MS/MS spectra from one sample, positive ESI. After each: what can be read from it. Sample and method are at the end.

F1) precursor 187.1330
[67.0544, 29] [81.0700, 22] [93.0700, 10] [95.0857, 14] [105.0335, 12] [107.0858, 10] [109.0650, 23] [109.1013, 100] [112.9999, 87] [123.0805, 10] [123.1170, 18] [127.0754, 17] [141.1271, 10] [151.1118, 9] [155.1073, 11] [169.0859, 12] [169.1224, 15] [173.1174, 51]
Likely formula C10H18O3 ([M+H]+, ion C10H19O3+). tR 386 s.
Assigned peaks: 173.1174 C9H17O3+ (loss of CH2); 169.1224 C10H17O2+ (loss of H2O); 155.1073 C9H15O2+ (loss of CH4O); 151.1118 C10H15O+ (loss of 2 H2O); 141.1271 C9H17O+ (loss of CH2O2); 127.0754 C7H11O2+ (loss of C3H8O); 123.1170 C9H15+ (loss of CH2O2 + H2O); 123.0805 C8H11O+ (loss of C2H8O2); 109.1013 C8H13+ (loss of C2H6O3); 109.0650 C7H9O+ (loss of C3H10O2); 107.0858 C8H11+ (loss of C2H8O3); 95.0857 C7H11+ (loss of C3H8O3); 93.0700 C7H9+ (loss of C3H10O3); 81.0700 C6H9+; 67.0544 C5H7+

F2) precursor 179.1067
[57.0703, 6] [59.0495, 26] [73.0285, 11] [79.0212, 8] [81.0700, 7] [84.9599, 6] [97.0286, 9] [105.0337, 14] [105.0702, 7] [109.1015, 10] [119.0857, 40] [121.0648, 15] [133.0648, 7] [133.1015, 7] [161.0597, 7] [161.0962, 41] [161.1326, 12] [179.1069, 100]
The ion is C11H15O2+. tR 390 s.
Assigned peaks: 179.1069 precursor; 161.0962 C11H13O+ (loss of H2O); 133.1015 C10H13+ (loss of CH2O2); 133.0648 C9H9O+ (loss of C2H6O); 121.0648 C8H9O+ (loss of C3H6O); 119.0857 C9H11+ (loss of C2H4O2); 109.1015 C8H13+ (loss of C3H2O2); 105.0702 C8H9+ (loss of C3H6O2); 105.0337 C7H5O+ (loss of C4H10O); 97.0286 C5H5O2+ (loss of C6H10); 81.0700 C6H9+ (loss of C5H6O2); 73.0285 C3H5O2+; 59.0495 C3H7O+; 57.0703 C4H9+

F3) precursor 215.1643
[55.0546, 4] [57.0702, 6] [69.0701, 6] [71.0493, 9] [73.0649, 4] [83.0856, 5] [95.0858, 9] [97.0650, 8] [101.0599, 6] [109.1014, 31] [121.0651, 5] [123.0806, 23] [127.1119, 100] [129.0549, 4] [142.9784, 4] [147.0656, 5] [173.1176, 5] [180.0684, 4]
Likely formula C12H22O3 ([M+H]+, ion C12H23O3+). tR 392 s.
Assigned peaks: 173.1176 C9H17O3+ (loss of C3H6); 129.0549 C6H9O3+ (loss of C6H14); 127.1119 C8H15O+ (loss of C4H8O2); 109.1014 C8H13+; 101.0599 C5H9O2+; 97.0650 C6H9O+; 95.0858 C7H11+; 83.0856 C6H11+; 71.0493 C4H7O+; 69.0701 C5H9+; 57.0702 C4H9+

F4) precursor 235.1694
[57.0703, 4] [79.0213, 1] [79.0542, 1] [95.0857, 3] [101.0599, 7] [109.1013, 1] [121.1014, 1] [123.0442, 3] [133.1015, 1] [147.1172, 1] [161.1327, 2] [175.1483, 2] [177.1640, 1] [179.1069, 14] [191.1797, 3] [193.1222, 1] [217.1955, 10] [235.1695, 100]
Likely formula C15H22O2 ([M+H]+, ion C15H23O2+). tR 396 s.
Assigned peaks: 235.1695 precursor; 193.1222 C12H17O2+ (loss of C3H6); 191.1797 C14H23+ (loss of CO2); 179.1069 C11H15O2+ (loss of C4H8); 177.1640 C13H21+ (loss of C2H2O2); 175.1483 C13H19+ (loss of C2H4O2); 161.1327 C12H17+ (loss of C3H6O2); 147.1172 C11H15+ (loss of C4H8O2); 133.1015 C10H13+; 123.0442 C7H7O2+; 109.1013 C8H13+; 101.0599 C5H9O2+; 95.0857 C7H11+; 79.0542 C6H7+; 57.0703 C4H9+

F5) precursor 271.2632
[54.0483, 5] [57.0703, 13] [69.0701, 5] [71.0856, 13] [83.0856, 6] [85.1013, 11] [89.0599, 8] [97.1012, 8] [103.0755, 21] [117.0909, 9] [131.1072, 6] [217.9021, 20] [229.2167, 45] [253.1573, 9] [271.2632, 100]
Likely formula C17H34O2 ([M+H]+, ion C17H35O2+). Class: Fatty Acyls. tR 397 s.
Assigned peaks: 271.2632 precursor; 229.2167 C14H29O2+ (loss of C3H6); 131.1072 C7H15O2+; 117.0909 C6H13O2+; 103.0755 C5H11O2+; 97.1012 C7H13+; 85.1013 C6H13+; 83.0856 C6H11+; 71.0856 C5H11+; 69.0701 C5H9+; 57.0703 C4H9+
Possible structures for C17H34O2 [M+H]+ (probability): Isopropyl myristate, CCCCCCCCCCCCCC(=O)OC(C)C 0.19; Propyl tetradecanoate, CCCCCCCCCCCCCC(=O)OCCC 0.06; none of these 0.75

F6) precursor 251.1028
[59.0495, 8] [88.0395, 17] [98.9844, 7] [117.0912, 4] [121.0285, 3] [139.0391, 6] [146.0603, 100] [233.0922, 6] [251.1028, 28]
Likely formula C12H14N2O4 ([M+H]+, ion C12H15N2O4+). tR 410 s.
Assigned peaks: 251.1028 precursor; 233.0922 C12H13N2O3+ (loss of H2O); 146.0603 C9H8NO+; 139.0391 C7H7O3+; 88.0395 C3H6NO2+; 59.0495 C3H7O+
Possible structures for C12H14N2O4 [M+H]+ (probability): COC(=O)C(N)CC1(O)C(=O)Nc2ccccc21 (in silico) 0.10; none of these 0.90

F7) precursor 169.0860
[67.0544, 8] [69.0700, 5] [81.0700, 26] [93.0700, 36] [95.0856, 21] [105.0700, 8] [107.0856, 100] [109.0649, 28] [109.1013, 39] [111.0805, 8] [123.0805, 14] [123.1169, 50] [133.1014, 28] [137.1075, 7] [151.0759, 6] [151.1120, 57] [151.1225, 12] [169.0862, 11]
Likely formula C9H12O3 ([M+H]+, ion C9H13O3+). tR 410 s.
Assigned peaks: 169.0862 precursor; 151.0759 C9H11O2+ (loss of H2O); 123.0805 C8H11O+ (loss of CH2O2); 111.0805 C7H11O+ (loss of C2H2O2); 109.0649 C7H9O+ (loss of C2H4O2); 107.0856 C8H11+ (loss of CH2O3); 105.0700 C8H9+ (loss of CH2O2 + H2O); 95.0856 C7H11+ (loss of C2H2O3); 93.0700 C7H9+ (loss of C2H4O3); 81.0700 C6H9+ (loss of C3H4O3); 69.0700 C5H9+; 67.0544 C5H7+

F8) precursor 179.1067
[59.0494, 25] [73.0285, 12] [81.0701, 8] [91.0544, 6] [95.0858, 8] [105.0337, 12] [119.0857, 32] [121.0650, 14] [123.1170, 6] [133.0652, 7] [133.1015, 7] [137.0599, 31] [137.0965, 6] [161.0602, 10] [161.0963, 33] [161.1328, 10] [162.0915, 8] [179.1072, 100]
The ion is C11H15O2+. tR 411 s.
Assigned peaks: 179.1072 precursor; 161.0963 C11H13O+ (loss of H2O); 137.0965 C9H13O+ (loss of C2H2O); 137.0599 C8H9O2+ (loss of C3H6); 133.1015 C10H13+ (loss of CH2O2); 133.0652 C9H9O+ (loss of C2H6O); 123.1170 C9H15+ (loss of C2O2); 121.0650 C8H9O+ (loss of C3H6O); 119.0857 C9H11+ (loss of C2H4O2); 105.0337 C7H5O+ (loss of C4H10O); 95.0858 C7H11+ (loss of C4H4O2); 91.0544 C7H7+ (loss of C4H8O2); 81.0701 C6H9+ (loss of C5H6O2); 73.0285 C3H5O2+; 59.0494 C3H7O+

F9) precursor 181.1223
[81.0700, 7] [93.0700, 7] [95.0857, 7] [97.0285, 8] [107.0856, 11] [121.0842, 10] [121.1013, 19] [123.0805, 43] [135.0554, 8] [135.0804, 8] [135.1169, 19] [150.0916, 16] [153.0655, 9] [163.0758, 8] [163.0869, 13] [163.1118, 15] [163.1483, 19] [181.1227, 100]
The ion is C11H17O2+. tR 413 s.
Assigned peaks: 181.1227 precursor; 163.1118 C11H15O+ (loss of H2O); 135.1169 C10H15+ (loss of CH2O2); 135.0804 C9H11O+ (loss of C2H6O); 123.0805 C8H11O+ (loss of C3H6O); 107.0856 C8H11+ (loss of C3H6O2); 97.0285 C5H5O2+ (loss of C6H12); 95.0857 C7H11+ (loss of C4H6O2); 93.0700 C7H9+ (loss of C4H8O2); 81.0700 C6H9+
Possible structures for C11H16O2 [M+H]+ (probability): Dihydroactinidiolide, CC1(C)CCCC2(C)OC(=O)C=C12 0.09; CC1=C(C)C2(C)CC(=O)OC2(C)C1 0.04; none of these 0.87

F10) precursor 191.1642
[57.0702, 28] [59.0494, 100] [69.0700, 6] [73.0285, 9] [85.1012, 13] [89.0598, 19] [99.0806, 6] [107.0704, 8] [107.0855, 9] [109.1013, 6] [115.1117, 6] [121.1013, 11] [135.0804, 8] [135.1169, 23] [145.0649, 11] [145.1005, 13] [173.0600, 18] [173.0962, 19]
Likely formula C10H22O3 ([M+H]+, ion C10H23O3+). tR 417 s.
Assigned peaks: 115.1117 C7H15O+ (loss of C3H8O2); 109.1013 C8H13+ (loss of C2H10O3); 107.0855 C8H11+ (loss of C2H12O3); 107.0704 C4H11O3+ (loss of C6H12); 99.0806 C6H11O+ (loss of C4H12O2); 89.0598 C4H9O2+; 85.1012 C6H13+; 73.0285 C3H5O2+; 69.0700 C5H9+; 59.0494 C3H7O+; 57.0702 C4H9+

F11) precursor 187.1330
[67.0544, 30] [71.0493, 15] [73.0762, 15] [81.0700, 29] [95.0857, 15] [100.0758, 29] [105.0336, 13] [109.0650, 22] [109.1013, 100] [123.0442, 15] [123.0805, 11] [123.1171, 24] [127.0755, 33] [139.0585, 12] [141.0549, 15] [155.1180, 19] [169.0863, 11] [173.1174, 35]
Likely formula C10H18O3 ([M+H]+, ion C10H19O3+). tR 419 s.
Assigned peaks: 173.1174 C9H17O3+ (loss of CH2); 127.0755 C7H11O2+ (loss of C3H8O); 123.1171 C9H15+ (loss of CH2O2 + H2O); 123.0805 C8H11O+ (loss of C2H8O2); 109.1013 C8H13+ (loss of C2H6O3); 109.0650 C7H9O+ (loss of C3H10O2); 95.0857 C7H11+ (loss of C3H8O3); 81.0700 C6H9+; 71.0493 C4H7O+; 67.0544 C5H7+

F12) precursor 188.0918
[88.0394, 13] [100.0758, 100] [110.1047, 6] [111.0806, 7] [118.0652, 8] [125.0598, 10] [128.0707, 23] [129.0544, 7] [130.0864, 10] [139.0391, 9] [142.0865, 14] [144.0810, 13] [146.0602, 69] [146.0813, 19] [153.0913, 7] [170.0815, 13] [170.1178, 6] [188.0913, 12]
Likely formula C8H13NO4 ([M+H]+, ion C8H14NO4+). tR 423 s.
Assigned peaks: 188.0913 precursor; 170.0815 C8H12NO3+ (loss of H2O); 146.0813 C6H12NO3+ (loss of C2H2O); 142.0865 C7H12NO2+ (loss of CH2O2); 139.0391 C7H7O3+ (loss of CH7NO); 130.0864 C6H12NO2+ (loss of C2H2O2); 129.0544 C6H9O3+ (loss of C2H5NO); 128.0707 C6H10NO2+ (loss of C2H4O2); 125.0598 C7H9O2+ (loss of CH5NO2); 111.0806 C7H11O+ (loss of CH3NO3); 100.0758 C5H10NO+ (loss of C3H4O3); 88.0394 C3H6NO2+

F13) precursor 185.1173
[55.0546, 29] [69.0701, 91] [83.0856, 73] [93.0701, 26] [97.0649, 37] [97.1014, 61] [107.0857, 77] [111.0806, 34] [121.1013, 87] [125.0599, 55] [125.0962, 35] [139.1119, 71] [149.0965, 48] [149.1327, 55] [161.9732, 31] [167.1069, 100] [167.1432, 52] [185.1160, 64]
Likely formula C10H16O3 ([M+H]+, ion C10H17O3+). tR 425 s.
Assigned peaks: 185.1160 precursor; 167.1069 C10H15O2+ (loss of H2O); 149.0965 C10H13O+ (loss of 2 H2O); 139.1119 C9H15O+ (loss of CH2O2); 125.0962 C8H13O+ (loss of C2H4O2); 125.0599 C7H9O2+ (loss of C3H8O); 111.0806 C7H11O+ (loss of C3H6O2); 107.0857 C8H11+ (loss of C2H6O3); 97.1014 C7H13+ (loss of C3H4O3); 97.0649 C6H9O+ (loss of C4H8O2); 93.0701 C7H9+ (loss of C3H8O3); 83.0856 C6H11+; 69.0701 C5H9+; 55.0546 C4H7+

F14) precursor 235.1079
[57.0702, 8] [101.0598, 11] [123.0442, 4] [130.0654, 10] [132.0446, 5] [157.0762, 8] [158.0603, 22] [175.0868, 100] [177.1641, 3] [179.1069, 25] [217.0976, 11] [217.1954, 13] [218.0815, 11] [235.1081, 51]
Likely formula C12H14N2O3 ([M+H]+, ion C12H15N2O3+). tR 428 s.
Assigned peaks: 235.1081 precursor; 218.0815 C12H12NO3+ (loss of NH3); 217.0976 C12H13N2O2+ (loss of H2O); 179.1069 C11H15O2+ (loss of CN2O); 175.0868 C10H11N2O+ (loss of C2H4O2); 158.0603 C10H8NO+ (loss of C2H7NO2); 157.0762 C10H9N2+ (loss of C2H6O3); 132.0446 C8H6NO+; 130.0654 C9H8N+; 101.0598 C5H9O2+; 57.0702 C4H9+

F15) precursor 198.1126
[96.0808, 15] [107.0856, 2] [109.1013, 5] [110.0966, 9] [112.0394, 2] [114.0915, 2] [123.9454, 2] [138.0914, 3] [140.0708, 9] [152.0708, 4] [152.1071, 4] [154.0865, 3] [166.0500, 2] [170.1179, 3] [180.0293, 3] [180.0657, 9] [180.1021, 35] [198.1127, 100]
The ion is C10H16NO3+. tR 429 s.
Assigned peaks: 198.1127 precursor; 180.1021 C10H14NO2+ (loss of H2O); 170.1179 C9H16NO2+ (loss of CO); 154.0865 C8H12NO2+ (loss of C2H4O); 152.1071 C9H14NO+ (loss of CH2O2); 152.0708 C8H10NO2+ (loss of C2H6O); 140.0708 C7H10NO2+ (loss of C3H6O); 138.0914 C8H12NO+ (loss of C2H4O2); 114.0915 C6H12NO+ (loss of C4H4O2); 112.0394 C5H6NO2+ (loss of C5H10O); 110.0966 C7H12N+ (loss of C3H4O3); 109.1013 C8H13+ (loss of C2H3NO3); 107.0856 C8H11+ (loss of C2H5NO3); 96.0808 C6H10N+

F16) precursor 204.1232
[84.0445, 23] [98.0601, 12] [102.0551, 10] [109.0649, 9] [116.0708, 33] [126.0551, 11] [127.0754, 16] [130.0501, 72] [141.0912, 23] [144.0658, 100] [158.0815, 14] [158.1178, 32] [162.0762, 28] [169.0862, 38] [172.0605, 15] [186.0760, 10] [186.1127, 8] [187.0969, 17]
The ion is C9H18NO4+. Class: Carboxylic acids and derivatives. tR 429 s.
Assigned peaks: 187.0969 C9H15O4+ (loss of NH3); 186.1127 C9H16NO3+ (loss of H2O); 169.0862 C9H13O3+ (loss of H2O + NH3); 162.0762 C6H12NO4+ (loss of C3H6); 158.1178 C8H16NO2+ (loss of CH2O2); 158.0815 C7H12NO3+ (loss of C2H6O); 144.0658 C6H10NO3+ (loss of C3H8O); 141.0912 C8H13O2+ (loss of CH5NO2); 130.0501 C5H8NO3+ (loss of C4H10O); 127.0754 C7H11O2+ (loss of C2H7NO2); 126.0551 C6H8NO2+ (loss of C3H10O2); 116.0708 C5H10NO2+ (loss of C4H8O2); 109.0649 C7H9O+ (loss of C2H9NO3); 102.0551 C4H8NO2+; 98.0601 C5H8NO+; 84.0445 C4H6NO+

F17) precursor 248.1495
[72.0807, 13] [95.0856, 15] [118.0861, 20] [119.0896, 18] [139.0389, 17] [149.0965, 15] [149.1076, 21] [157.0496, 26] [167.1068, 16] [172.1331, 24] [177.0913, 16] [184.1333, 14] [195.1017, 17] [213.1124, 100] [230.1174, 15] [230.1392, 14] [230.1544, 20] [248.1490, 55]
The ion is C11H22NO5+. tR 429 s.
Assigned peaks: 248.1490 precursor; 230.1392 C11H20NO4+ (loss of H2O); 213.1124 C11H17O4+ (loss of H2O + NH3); 195.1017 C11H15O3+ (loss of 2 H2O + NH3); 184.1333 C10H18NO2+ (loss of CH2O2 + H2O); 177.0913 C11H13O2+ (loss of H9NO3); 172.1331 C9H18NO2+ (loss of C2H4O3); 167.1068 C10H15O2+ (loss of CH7NO3); 149.0965 C10H13O+ (loss of CH9NO4); 95.0856 C7H11+

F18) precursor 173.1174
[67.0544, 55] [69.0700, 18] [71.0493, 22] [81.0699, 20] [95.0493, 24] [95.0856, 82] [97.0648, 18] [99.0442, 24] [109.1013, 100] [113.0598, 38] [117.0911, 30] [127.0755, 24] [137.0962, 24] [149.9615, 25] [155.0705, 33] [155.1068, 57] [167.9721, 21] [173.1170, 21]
Likely formula C9H16O3 ([M+H]+, ion C9H17O3+). tR 432 s.
Assigned peaks: 173.1170 precursor; 155.1068 C9H15O2+ (loss of H2O); 137.0962 C9H13O+ (loss of 2 H2O); 127.0755 C7H11O2+ (loss of C2H6O); 117.0911 C6H13O2+ (loss of C3H4O); 113.0598 C6H9O2+ (loss of C3H8O); 109.1013 C8H13+ (loss of CH2O2 + H2O); 99.0442 C5H7O2+ (loss of C4H10O); 97.0648 C6H9O+ (loss of C3H8O2); 95.0856 C7H11+ (loss of C2H6O3); 95.0493 C6H7O+ (loss of C3H10O2); 81.0699 C6H9+ (loss of C3H8O3); 71.0493 C4H7O+; 69.0700 C5H9+; 67.0544 C5H7+

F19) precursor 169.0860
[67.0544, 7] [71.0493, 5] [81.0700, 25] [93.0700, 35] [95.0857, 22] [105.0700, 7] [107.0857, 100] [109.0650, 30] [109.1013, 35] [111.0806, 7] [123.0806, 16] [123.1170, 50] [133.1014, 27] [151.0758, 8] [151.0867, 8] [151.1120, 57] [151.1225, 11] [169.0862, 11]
Likely formula C9H12O3 ([M+H]+, ion C9H13O3+). tR 433 s.
Assigned peaks: 169.0862 precursor; 151.0758 C9H11O2+ (loss of H2O); 123.0806 C8H11O+ (loss of CH2O2); 111.0806 C7H11O+ (loss of C2H2O2); 109.0650 C7H9O+ (loss of C2H4O2); 107.0857 C8H11+ (loss of CH2O3); 105.0700 C8H9+ (loss of CH2O2 + H2O); 95.0857 C7H11+ (loss of C2H2O3); 93.0700 C7H9+ (loss of C2H4O3); 81.0700 C6H9+ (loss of C3H4O3); 71.0493 C4H7O+ (loss of C5H6O2); 67.0544 C5H7+

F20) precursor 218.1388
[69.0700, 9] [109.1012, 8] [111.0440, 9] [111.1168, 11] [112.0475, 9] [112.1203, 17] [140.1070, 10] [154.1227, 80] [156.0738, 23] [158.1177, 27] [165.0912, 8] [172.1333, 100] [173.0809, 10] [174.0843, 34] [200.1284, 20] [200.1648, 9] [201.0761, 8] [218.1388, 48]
The ion is C10H20NO4+. tR 435 s.
Assigned peaks: 218.1388 precursor; 200.1284 C10H18NO3+ (loss of H2O); 173.0809 C8H13O4+ (loss of C2H7N); 172.1333 C9H18NO2+ (loss of CH2O2); 165.0912 C10H13O2+ (loss of 2 H2O + NH3); 158.1177 C8H16NO2+ (loss of C2H4O2); 154.1227 C9H16NO+ (loss of CH2O2 + H2O); 140.1070 C8H14NO+ (loss of C2H6O3); 111.1168 C8H15+; 111.0440 C6H7O2+; 109.1012 C8H13+; 69.0700 C5H9+

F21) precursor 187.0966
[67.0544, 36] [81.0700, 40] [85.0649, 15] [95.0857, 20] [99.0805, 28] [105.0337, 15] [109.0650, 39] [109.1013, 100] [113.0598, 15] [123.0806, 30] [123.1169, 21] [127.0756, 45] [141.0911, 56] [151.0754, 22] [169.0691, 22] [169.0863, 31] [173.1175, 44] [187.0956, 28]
The ion is C9H15O4+. tR 437 s.
Assigned peaks: 187.0956 precursor; 169.0863 C9H13O3+ (loss of H2O); 151.0754 C9H11O2+ (loss of 2 H2O); 141.0911 C8H13O2+ (loss of CH2O2); 127.0756 C7H11O2+ (loss of C2H4O2); 123.0806 C8H11O+ (loss of CH2O2 + H2O); 113.0598 C6H9O2+ (loss of C3H6O2); 109.1013 C8H13+ (loss of CH2O4); 109.0650 C7H9O+ (loss of C2H6O3); 105.0337 C7H5O+ (loss of C2H10O3); 99.0805 C6H11O+ (loss of C3H4O3); 95.0857 C7H11+ (loss of C2H4O4); 85.0649 C5H9O+; 81.0700 C6H9+; 67.0544 C5H7+

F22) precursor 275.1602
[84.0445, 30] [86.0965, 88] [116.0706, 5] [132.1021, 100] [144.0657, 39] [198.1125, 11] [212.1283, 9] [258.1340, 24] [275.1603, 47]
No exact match. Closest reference: gamma-Glutamylleucine, CC(C)CC(N=C(O)CCC(N)C(=O)O)C(=O)O ([M+H]+ 261.1445), shifted by +14.0157 (+CH2). Formula C12H22N2O5, [M+H]+. Most simply one more CH2 (methylated form or homolog), position undetermined. tR 437 s.
Assigned peaks: 275.1603 precursor; 258.1340 C12H20NO5+ (loss of NH3); 212.1283 C11H18NO3+ (loss of CH5NO2); 198.1125 C10H16NO3+ (loss of C2H7NO2); 144.0657 C6H10NO3+; 132.1021 C6H14NO2+; 116.0706 C5H10NO2+; 86.0965 C5H12N+; 84.0445 C4H6NO+

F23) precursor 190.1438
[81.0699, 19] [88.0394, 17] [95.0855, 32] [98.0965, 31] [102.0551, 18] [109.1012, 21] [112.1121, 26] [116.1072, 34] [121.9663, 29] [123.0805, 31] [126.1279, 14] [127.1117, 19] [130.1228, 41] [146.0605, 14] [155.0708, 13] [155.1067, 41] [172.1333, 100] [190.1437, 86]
The ion is C9H20NO3+. tR 439 s.
Assigned peaks: 190.1437 precursor; 172.1333 C9H18NO2+ (loss of H2O); 155.1067 C9H15O2+ (loss of H2O + NH3); 130.1228 C7H16NO+ (loss of C2H4O2); 127.1117 C8H15O+ (loss of CH5NO2); 126.1279 C8H16N+ (loss of CH2O2 + H2O); 123.0805 C8H11O+ (loss of CH9NO2); 116.1072 C6H14NO+ (loss of C3H6O2); 112.1121 C7H14N+ (loss of C2H6O3); 109.1012 C8H13+ (loss of CH7NO3); 102.0551 C4H8NO2+ (loss of C5H12O); 98.0965 C6H12N+ (loss of C3H8O3); 95.0855 C7H11+ (loss of C2H9NO3); 88.0394 C3H6NO2+; 81.0699 C6H9+

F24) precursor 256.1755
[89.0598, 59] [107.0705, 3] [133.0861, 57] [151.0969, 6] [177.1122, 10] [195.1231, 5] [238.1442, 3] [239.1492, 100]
[M+NH4]+ of C10H22O6: pentaethylene glycol, OCCOCCOCCOCCOCCO. Class: Organooxygen compounds. tR 442 s.
Assigned peaks: 239.1492 C10H23O6+ (loss of NH3); 195.1231 C8H19O5+ (loss of C2H7NO); 177.1122 C8H17O4+ (loss of C2H9NO2); 151.0969 C6H15O4+; 133.0861 C6H13O3+; 89.0598 C4H9O2+
Possible structures for C10H22O6 [M+NH4]+ (probability): pentaethylene glycol, OCCOCCOCCOCCOCCO 0.91; none of these 0.09

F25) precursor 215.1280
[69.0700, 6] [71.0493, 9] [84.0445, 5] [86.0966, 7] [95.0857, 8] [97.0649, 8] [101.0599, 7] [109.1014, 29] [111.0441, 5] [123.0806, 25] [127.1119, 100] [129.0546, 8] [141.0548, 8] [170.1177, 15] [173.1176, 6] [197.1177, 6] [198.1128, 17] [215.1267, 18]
Likely formula C11H18O4 ([M+H]+, ion C11H19O4+). tR 447 s.
Assigned peaks: 215.1267 precursor; 197.1177 C11H17O3+ (loss of H2O); 173.1176 C9H17O3+ (loss of C2H2O); 141.0548 C7H9O3+ (loss of C4H10O); 129.0546 C6H9O3+ (loss of C5H10O); 127.1119 C8H15O+ (loss of C3H4O3); 123.0806 C8H11O+ (loss of C3H8O3); 111.0441 C6H7O2+; 109.1014 C8H13+; 101.0599 C5H9O2+; 97.0649 C6H9O+; 95.0857 C7H11+; 71.0493 C4H7O+; 69.0700 C5H9+

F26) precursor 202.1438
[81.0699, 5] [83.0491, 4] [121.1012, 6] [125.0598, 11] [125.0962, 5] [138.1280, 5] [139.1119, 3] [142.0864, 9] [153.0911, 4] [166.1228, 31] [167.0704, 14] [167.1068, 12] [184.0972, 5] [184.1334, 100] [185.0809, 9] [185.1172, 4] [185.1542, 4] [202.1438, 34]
Likely formula C10H19NO3 ([M+H]+, ion C10H20NO3+). tR 448 s.
Assigned peaks: 202.1438 precursor; 184.1334 C10H18NO2+ (loss of H2O); 167.1068 C10H15O2+ (loss of H2O + NH3); 166.1228 C10H16NO+ (loss of 2 H2O); 142.0864 C7H12NO2+ (loss of C3H8O); 138.1280 C9H16N+ (loss of CH2O2 + H2O); 125.0962 C8H13O+ (loss of C2H7NO2); 125.0598 C7H9O2+ (loss of C3H11NO); 83.0491 C5H7O+; 81.0699 C6H9+
Possible structures for C10H19NO3 [M+H]+ (probability): 4-amino-5-oxodecanoic acid, CCCCCC(=O)C(N)CCC(=O)O 0.23; 8(S)-Amino-2(R)-methyl-7-oxononanoic acid, CC(N)C(=O)CCCCC(C)C(=O)O 0.04; none of these 0.73

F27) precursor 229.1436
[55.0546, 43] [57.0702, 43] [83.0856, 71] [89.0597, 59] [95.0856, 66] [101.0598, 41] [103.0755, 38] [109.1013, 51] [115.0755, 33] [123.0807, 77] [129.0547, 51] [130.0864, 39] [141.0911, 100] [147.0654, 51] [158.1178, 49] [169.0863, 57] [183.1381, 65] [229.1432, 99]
Likely formula C12H20O4 ([M+H]+, ion C12H21O4+). tR 448 s.
Assigned peaks: 229.1432 precursor; 183.1381 C11H19O2+ (loss of CH2O2); 169.0863 C9H13O3+ (loss of C3H8O); 147.0654 C6H11O4+ (loss of C6H10); 141.0911 C8H13O2+ (loss of C4H8O2); 129.0547 C6H9O3+; 123.0807 C8H11O+; 115.0755 C6H11O2+; 109.1013 C8H13+; 103.0755 C5H11O2+; 101.0598 C5H9O2+; 95.0856 C7H11+; 89.0597 C4H9O2+; 83.0856 C6H11+; 57.0702 C4H9+; 55.0546 C4H7+

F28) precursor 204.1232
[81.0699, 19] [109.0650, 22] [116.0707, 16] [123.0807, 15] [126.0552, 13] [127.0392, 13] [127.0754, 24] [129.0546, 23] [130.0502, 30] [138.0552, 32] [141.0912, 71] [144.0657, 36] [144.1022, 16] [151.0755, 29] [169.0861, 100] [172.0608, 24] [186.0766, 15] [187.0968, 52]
The ion is C9H18NO4+. tR 451 s.
Assigned peaks: 187.0968 C9H15O4+ (loss of NH3); 169.0861 C9H13O3+ (loss of H2O + NH3); 151.0755 C9H11O2+ (loss of 2 H2O + NH3); 141.0912 C8H13O2+ (loss of CH5NO2); 129.0546 C6H9O3+ (loss of C3H9NO); 127.0754 C7H11O2+ (loss of C2H7NO2); 127.0392 C6H7O3+ (loss of C3H11NO); 123.0807 C8H11O+ (loss of CH7NO3); 109.0650 C7H9O+ (loss of C2H9NO3); 81.0699 C6H9+

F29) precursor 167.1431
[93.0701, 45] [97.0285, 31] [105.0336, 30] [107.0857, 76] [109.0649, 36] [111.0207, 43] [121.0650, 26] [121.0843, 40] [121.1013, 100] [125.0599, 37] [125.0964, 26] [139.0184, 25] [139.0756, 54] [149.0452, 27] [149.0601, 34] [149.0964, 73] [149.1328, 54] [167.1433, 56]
The ion is C11H19O+. tR 452 s.
Assigned peaks: 167.1433 precursor; 149.1328 C11H17+ (loss of H2O); 125.0964 C8H13O+ (loss of C3H6); 109.0649 C7H9O+ (loss of C4H10); 107.0857 C8H11+ (loss of C3H8O); 93.0701 C7H9+ (loss of C4H10O)

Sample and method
Listed for the study as a whole: Synechococcus, environmental samples
Acquired on: Q Exactive HF
Preparation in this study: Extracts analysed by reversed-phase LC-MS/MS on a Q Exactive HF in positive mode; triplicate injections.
Run details: method: positive mode LC-MS/MS, Q Exactive HF; material: algae extract
Dataset: DOM Interlab-LCMS 2021 - Lab24
Keywords: InterLab Study, DOM
MassIVE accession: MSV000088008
